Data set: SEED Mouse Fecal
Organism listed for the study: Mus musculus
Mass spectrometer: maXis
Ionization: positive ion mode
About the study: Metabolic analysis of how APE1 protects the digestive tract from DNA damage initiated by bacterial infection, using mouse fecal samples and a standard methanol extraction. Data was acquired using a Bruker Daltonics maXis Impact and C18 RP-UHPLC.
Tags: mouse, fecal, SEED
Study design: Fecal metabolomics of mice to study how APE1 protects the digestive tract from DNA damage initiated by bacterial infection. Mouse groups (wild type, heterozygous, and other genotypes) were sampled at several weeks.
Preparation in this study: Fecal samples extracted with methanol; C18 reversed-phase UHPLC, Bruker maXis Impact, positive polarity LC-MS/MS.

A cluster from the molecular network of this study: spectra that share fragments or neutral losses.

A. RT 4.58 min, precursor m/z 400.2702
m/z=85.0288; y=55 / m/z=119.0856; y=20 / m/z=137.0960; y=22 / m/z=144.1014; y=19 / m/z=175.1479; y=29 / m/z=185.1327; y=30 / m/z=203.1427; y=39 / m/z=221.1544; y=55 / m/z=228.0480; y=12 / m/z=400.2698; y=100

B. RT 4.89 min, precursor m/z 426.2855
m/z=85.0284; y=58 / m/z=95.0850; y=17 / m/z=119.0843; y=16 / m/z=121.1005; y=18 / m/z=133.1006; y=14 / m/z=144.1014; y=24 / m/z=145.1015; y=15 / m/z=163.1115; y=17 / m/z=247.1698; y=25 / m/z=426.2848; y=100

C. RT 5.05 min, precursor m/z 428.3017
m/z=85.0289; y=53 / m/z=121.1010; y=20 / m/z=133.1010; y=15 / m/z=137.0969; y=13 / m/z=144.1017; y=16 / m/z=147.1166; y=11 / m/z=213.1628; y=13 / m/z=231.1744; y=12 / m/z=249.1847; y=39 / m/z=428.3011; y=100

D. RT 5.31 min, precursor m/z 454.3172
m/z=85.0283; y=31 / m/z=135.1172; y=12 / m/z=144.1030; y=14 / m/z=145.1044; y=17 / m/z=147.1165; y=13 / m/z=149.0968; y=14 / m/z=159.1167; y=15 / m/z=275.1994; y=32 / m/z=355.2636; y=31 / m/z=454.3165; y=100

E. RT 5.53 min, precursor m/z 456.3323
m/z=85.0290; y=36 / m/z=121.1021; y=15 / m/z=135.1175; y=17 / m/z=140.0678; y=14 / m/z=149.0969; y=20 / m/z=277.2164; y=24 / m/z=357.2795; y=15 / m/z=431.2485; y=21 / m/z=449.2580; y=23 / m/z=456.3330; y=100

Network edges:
C - B: 2.0162 (+H2)
C - A: 28.0315 (+C2H4)
D - C: 26.0155 (+C2H2)
E - D: 2.0151 (+H2)

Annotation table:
B: acylcarnitine; CAR 16:3;O2; C23H39NO6; [M+H]+.
C: [M+H]+ of CAR 16:2;O2, C23H41NO6 (rule-based lipid annotation).
A: Level 3: CAR 14:2;O2 | C21H37NO6 | [M+H]+.
D: acylcarnitine; CAR 18:3;O2; C25H43NO6; [M+H]+. Only the carbons, unsaturation and extra oxygens of the chain are known.
E: Fragments: 357.2795 C24H37O2+, 277.2164 C18H29O2+, 149.0969 C10H13O+, 135.1175 C10H15+, 121.1021 C9H13+, 85.0290 C4H5O2+. Level 3: CAR 18:2;O2 | C25H45NO6 | [M+H]+.
